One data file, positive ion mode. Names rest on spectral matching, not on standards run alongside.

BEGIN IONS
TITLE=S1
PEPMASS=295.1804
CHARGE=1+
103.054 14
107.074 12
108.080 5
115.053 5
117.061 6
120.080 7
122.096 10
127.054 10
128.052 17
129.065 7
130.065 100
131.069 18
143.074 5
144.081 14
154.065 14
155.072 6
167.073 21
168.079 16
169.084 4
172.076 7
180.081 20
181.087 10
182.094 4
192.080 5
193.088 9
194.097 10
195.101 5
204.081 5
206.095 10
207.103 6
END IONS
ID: Likely formula C19H22N2O ([M+H]+, ion C19H23N2O+). Class: Indoles and derivatives.
Possible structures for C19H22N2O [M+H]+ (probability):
Methuenine, CC=C1CN(C)CC2Cc3c([nH]c4ccccc34)C(=O)CC12 (0.29)
CCC1CC2CC3c4[nH]c5ccccc5c4CC(=O)N(C2)C13 (0.06)
CC=C1CN(C)C2c3c([nH]c4ccccc34)C(=O)CC1C2C (in silico) (0.05)
something else (0.60)
Annotated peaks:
103.054 = C8H7+
115.053 = C9H7+
120.080 = C8H10N+
122.096 = C8H12N+
127.054 = C10H7+
130.065 = C9H8N+
144.081 = C10H10N+
154.065 = C11H8N+
168.079 = C12H10N+
172.076 = C11H10NO+
180.081 = C13H10N+
192.080 = C14H10N+
194.097 = C14H12N+
206.095 = C15H12N+

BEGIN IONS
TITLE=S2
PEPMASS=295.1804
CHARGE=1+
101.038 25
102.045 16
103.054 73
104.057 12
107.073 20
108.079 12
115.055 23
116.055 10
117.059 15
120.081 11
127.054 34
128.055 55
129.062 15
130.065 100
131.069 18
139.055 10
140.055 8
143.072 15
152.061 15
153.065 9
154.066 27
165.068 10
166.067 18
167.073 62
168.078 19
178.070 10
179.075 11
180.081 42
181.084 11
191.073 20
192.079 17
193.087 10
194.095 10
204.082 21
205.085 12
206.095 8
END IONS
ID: Likely formula C19H22N2O ([M+H]+, ion C19H23N2O+). Class: Indoles and derivatives.
Possible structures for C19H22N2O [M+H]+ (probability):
Methuenine, CC=C1CN(C)CC2Cc3c([nH]c4ccccc34)C(=O)CC12 (0.29)
CCC1CC2CC3c4[nH]c5ccccc5c4CC(=O)N(C2)C13 (0.06)
CC=C1CN(C)C2c3c([nH]c4ccccc34)C(=O)CC1C2C (in silico) (0.05)
something else (0.60)
Annotated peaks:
101.038 = C8H5+
103.054 = C8H7+
108.079 = C7H10N+
115.055 = C9H7+
120.081 = C8H10N+
127.054 = C10H7+
130.065 = C9H8N+
139.055 = C11H7+
154.066 = C11H8N+
165.068 = C13H9+
166.067 = C12H8N+
180.081 = C13H10N+
192.079 = C14H10N+
194.095 = C14H12N+
206.095 = C15H12N+

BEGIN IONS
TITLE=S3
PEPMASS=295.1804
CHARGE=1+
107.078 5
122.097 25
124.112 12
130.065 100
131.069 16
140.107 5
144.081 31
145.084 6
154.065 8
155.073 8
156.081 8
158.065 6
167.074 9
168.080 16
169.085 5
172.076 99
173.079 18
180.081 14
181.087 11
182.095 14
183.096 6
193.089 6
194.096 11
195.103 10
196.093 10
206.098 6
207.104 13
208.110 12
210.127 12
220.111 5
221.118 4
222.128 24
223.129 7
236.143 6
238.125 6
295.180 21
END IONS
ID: Level 2: Methuenine | C19H22N2O | [M+H]+ | CC=C1CN(C)CC2Cc3c([nH]c4ccccc34)C(=O)CC12. (Organoheterocyclic compounds / Indoles and derivatives).
Annotated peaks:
122.097 = C8H12N+
124.112 = C8H14N+
130.065 = C9H8N+ indolylmethyl (quinolinium)
140.107 = C8H14NO+
144.081 = C10H10N+
154.065 = C11H8N+
156.081 = C11H10N+
168.080 = C12H10N+
172.076 = C11H10NO+
180.081 = C13H10N+
182.095 = C13H12N+
194.096 = C14H12N+
206.098 = C15H12N+
208.110 = C15H14N+
210.127 = C15H16N+
220.111 = C16H14N+
222.128 = C16H16N+
236.143 = C17H18N+
238.125 = C16H16NO+
295.180 = precursor

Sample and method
Study design: A spectral library of 172 monoterpene indole alkaloid reference compounds was recorded by LC-MS/MS from eight natural product laboratories. Each run is a single pure standard; the library was validated by dereplicating a Catharanthus roseus leaf extract.
Preparation in this study: Each alkaloid diluted to 1 mg/mL in methanol; Agilent 1260 HPLC with 6530 ESI-Q-TOF, positive mode, Sunfire C18 column, water/methanol formic acid gradient 30 min, MS/MS at 30, 50, 70 eV.
Run details: extract: methanol; run type: standard; method: Agilent 6530 ESI-Q-TOF positive mode, C18, MS/MS 30/50/70 eV; material: standard: Methuenine
Dataset: MetaboLights MTBLS142 - GNPS Collected tandem mass spectrometry data on monoterpene indole alkaloids from natural product chemistry research
Repository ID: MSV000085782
